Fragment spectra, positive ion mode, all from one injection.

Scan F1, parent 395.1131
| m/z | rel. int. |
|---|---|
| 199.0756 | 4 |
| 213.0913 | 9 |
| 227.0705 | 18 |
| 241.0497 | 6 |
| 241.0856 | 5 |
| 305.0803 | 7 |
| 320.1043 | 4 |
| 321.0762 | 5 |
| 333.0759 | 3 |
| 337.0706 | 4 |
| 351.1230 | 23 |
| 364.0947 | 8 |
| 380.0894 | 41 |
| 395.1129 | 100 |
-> Ion C22H19O7+, likely [M+H]+ of C22H18O7; structure open. Likely class: Arylnaphthalene lignans. Observed at 4.6 min.
Possible structures for C22H18O7 [M+H]+ (probability): Chaihunaphthone, COc1cc2cc3c(c(-c4ccc5c(c4)OCO5)c2c(OC)c1OC)COC3=O: 7% | deoxydehydropodophyllotoxin, COc1cc(-c2c3c(cc4cc5c(cc24)OCO5)COC3=O)cc(OC)c1OC: 7% | COc1cc(-c2c3c(cc4cc5c(cc24)OCO5)C(=O)OC3)cc(OC)c1OC: 4% | COc1cc(OC)c2cc3c(c(-c4ccc5c(c4)OCO5)c2c1OC)COC3=O: 4% | other: 78%

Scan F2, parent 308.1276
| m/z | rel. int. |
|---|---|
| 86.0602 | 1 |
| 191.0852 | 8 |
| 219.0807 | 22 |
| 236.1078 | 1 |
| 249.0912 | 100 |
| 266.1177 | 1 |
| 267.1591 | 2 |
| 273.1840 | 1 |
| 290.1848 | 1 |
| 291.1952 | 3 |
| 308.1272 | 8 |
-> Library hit: N-acetylanonaine; C19H17NO3; [M+H]+; CC(=O)N1CCc2cc3c(c4c2C1Cc1ccccc1-4)OCO3. Observed at 4.6 min.

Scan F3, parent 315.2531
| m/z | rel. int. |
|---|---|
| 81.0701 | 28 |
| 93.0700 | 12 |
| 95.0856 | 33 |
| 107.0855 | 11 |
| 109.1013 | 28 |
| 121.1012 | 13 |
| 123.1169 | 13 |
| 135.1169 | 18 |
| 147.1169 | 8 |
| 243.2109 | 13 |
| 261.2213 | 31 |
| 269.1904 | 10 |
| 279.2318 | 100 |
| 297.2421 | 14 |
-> Peaks explained: 279.2318 C18H31O2+, 261.2213 C18H29O+, 95.0856 C7H11+. Ion C18H35O4+, likely [M+H]+ of C18H34O4; structure open. Observed at 4.7 min.
Possible structures for C18H34O4 [M+H]+ (probability): 18-hydroxy-(9,10)-epoxy-octadecanoate, O=C(O)CCCCCCCC1OC1CCCCCCCCO: 10% | other: 90%

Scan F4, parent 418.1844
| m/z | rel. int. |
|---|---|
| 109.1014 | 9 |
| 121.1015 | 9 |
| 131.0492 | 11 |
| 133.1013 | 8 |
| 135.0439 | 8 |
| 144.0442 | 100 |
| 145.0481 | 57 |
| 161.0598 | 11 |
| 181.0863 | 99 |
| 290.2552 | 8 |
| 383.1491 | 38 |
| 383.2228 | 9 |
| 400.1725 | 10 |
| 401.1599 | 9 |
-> Main product ions: 383.1491 C22H23O6+, 181.0863 C10H13O3+, 161.0598 C10H9O2+. The ion is C22H28NO7+. Observed at 4.7 min.

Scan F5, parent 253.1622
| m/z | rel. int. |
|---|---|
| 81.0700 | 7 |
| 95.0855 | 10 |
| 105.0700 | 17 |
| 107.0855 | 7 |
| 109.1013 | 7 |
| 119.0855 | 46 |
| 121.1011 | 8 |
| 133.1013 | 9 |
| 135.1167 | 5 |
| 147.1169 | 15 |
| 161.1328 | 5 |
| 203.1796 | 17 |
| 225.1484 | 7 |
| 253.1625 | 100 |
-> Tentative composition C15H25OS+. Observed at 4.7 min.

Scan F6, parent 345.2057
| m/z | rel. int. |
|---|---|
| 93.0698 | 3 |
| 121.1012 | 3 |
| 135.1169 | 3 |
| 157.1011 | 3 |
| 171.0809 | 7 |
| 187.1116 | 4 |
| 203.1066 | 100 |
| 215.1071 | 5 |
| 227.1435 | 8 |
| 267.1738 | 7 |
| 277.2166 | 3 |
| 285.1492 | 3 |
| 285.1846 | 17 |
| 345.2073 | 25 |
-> Fragment formulas: 285.1846 C19H25O2+, 227.1435 C16H19O+, 203.1066 C13H15O2+. The ion is C21H29O4+. Observed at 4.7 min.

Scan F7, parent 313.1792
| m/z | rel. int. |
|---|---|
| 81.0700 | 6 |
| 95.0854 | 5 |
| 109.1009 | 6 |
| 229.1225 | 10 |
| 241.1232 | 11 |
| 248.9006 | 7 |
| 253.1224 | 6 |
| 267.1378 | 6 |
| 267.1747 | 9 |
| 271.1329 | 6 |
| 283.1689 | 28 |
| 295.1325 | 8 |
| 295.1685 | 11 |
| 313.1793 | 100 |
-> The ion is C20H25O3+. Observed at 4.7 min.

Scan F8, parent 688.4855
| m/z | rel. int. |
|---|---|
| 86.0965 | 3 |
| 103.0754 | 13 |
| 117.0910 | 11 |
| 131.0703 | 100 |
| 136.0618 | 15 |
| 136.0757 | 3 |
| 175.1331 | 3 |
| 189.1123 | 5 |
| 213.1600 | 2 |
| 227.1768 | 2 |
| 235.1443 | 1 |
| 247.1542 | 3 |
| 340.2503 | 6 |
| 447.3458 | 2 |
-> Ion C33H70NO13+, likely [M+NH4]+ of C33H66O13; structure open. Observed at 4.7 min.
Possible structures for C33H66O13 [M+NH4]+ (probability): CC(O)COC(C)COC(C)COC(C)COC(C)COC(C)COC(C)COC(C)COC(C)COC(C)COC(C)C(=O)O (in silico): 12% | CC(O)COC(C)COC(C)COC(C)COC(C)COC(C)COC(C)COC(C)COC(C)COC(C)COCCC(=O)O: 6% | other: 82%

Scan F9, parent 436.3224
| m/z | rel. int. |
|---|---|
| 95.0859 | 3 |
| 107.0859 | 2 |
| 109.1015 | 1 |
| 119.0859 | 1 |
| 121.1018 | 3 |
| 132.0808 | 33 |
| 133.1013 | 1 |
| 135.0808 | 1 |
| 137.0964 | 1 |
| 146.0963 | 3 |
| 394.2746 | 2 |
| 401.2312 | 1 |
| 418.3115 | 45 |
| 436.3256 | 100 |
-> Not annotated. Observed at 4.7 min.

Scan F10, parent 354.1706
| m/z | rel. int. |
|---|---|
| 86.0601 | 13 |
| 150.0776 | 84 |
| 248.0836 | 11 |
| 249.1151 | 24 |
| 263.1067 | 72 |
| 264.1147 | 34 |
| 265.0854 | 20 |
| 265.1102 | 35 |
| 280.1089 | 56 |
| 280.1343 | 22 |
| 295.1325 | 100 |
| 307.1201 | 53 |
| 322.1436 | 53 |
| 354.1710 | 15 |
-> Fragments: 322.1436 C20H20NO3+, 295.1325 C19H19O3+, 263.1067 C18H15O2+. The ion is C21H24NO4+. Observed at 4.8 min.

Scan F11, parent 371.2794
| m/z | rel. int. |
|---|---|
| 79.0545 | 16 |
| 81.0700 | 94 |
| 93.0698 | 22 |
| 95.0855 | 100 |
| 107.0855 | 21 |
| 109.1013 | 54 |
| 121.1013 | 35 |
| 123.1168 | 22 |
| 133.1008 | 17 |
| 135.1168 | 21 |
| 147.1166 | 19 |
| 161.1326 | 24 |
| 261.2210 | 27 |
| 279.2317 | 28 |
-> Fragment formulas: 121.1013 C9H13+, 109.1013 C8H13+, 95.0855 C7H11+, 81.0700 C6H9+. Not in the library, but it fragments like MG 18:3 offset by +18.0106 = +H2O. Ion formula C21H39O5+. Suggests water added: a hydrated form, or a less dehydrated ion of the same compound. The formula is firmer than the structure. Observed at 4.8 min.

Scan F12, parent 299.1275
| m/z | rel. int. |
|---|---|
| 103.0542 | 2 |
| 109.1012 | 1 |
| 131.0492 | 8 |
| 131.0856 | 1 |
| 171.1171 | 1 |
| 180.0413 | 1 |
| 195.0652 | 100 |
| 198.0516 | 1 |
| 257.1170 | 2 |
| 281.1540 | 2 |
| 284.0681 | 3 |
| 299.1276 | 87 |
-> Formula C18H18O4 ([M+H]+), rings plus double bonds: 10. No structure assigned. Observed at 4.9 min.

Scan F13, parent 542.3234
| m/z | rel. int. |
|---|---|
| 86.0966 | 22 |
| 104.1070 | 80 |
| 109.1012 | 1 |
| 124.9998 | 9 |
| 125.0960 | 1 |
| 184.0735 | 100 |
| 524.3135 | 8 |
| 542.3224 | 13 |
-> Assigned ions: 184.0735 C5H15NO4P+, 104.1070 C5H14NO+. Level 3: LPC 20:5 | C28H48NO7P | [M+H]+. Observed at 4.9 min.

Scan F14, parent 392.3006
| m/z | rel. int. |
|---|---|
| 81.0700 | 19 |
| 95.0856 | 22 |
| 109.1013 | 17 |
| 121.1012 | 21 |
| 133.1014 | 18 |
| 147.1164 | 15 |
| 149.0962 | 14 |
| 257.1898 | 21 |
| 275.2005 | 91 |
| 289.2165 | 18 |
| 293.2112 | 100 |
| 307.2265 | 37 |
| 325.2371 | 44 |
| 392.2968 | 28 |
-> Main product ions: 325.2371 C19H33O4+, 293.2112 C18H29O3+, 275.2005 C18H27O2+. Ion C20H42NO6+, likely [M+NH4]+ of C20H38O6; structure open. Observed at 4.9 min.
Possible structures for C20H38O6 [M+NH4]+ (probability): Dimethyl (+/-)-phloionate, COC(=O)CCCCCCCC(O)C(O)CCCCCCCC(=O)OC: 20% | other: 80%

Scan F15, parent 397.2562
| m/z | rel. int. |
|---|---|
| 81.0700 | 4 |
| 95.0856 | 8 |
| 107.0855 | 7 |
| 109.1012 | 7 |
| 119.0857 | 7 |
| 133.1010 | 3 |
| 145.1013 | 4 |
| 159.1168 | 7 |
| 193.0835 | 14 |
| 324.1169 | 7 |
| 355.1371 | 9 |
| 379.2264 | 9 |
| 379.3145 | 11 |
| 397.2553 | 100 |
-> Ion C20H38NaO6+, likely [M+Na]+ of C20H38O6; structure open. Another ion of the same compound would help confirm this. Observed at 5.0 min.

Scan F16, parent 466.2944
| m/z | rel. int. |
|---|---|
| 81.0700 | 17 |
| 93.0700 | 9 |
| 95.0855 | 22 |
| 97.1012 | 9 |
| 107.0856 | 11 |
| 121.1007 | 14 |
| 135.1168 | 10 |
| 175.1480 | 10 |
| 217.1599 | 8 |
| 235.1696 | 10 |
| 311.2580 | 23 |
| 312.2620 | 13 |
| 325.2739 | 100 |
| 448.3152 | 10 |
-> Fragments are those of a lysophosphatidylethanolamine. Mass fits LPE 17:1, C22H44NO7P, as [M+H]+. Observed at 5.0 min.

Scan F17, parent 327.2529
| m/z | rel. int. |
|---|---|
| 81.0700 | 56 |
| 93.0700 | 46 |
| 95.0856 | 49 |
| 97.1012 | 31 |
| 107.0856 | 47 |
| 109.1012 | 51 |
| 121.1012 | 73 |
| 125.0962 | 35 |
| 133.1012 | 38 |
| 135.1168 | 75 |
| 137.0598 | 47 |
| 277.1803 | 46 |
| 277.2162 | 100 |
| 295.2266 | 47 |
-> The ion is C19H35O4+. Observed at 5.0 min.

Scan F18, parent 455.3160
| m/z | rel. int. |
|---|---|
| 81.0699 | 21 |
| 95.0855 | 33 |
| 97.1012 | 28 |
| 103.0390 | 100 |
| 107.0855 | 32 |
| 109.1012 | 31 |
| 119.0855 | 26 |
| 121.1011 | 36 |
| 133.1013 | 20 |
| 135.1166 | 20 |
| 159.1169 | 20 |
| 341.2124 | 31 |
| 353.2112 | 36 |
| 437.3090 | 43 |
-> The ion is C29H43O4+. Observed at 5.0 min.

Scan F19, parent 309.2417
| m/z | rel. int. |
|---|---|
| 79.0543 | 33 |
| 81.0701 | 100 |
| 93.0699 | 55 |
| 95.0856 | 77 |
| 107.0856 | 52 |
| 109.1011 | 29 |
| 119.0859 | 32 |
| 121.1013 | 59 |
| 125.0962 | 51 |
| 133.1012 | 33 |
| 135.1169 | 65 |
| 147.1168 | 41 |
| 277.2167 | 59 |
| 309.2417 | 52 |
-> Peaks explained: 135.1169 C10H15+, 95.0856 C7H11+, 81.0701 C6H9+. The ion is C19H33O3+. Observed at 5.1 min.

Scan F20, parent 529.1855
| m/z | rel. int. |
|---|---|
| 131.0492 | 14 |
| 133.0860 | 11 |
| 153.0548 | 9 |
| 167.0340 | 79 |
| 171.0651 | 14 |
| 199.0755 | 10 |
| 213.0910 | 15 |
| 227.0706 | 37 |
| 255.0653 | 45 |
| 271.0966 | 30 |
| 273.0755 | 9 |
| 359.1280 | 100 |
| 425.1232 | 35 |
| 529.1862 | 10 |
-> Ion C31H29O8+, likely [M+H]+ of C31H28O8; structure open. Observed at 5.2 min.

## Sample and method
Listed for the study as a whole: Pseudomonas, Bacillus, Melon
Mass spectrometer: Q Exactive
Study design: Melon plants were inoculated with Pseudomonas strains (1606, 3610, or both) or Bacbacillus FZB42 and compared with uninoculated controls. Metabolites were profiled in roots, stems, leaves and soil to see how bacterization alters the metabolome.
Treatment: uninoculated control
Material: soil
Title: bacterized plants
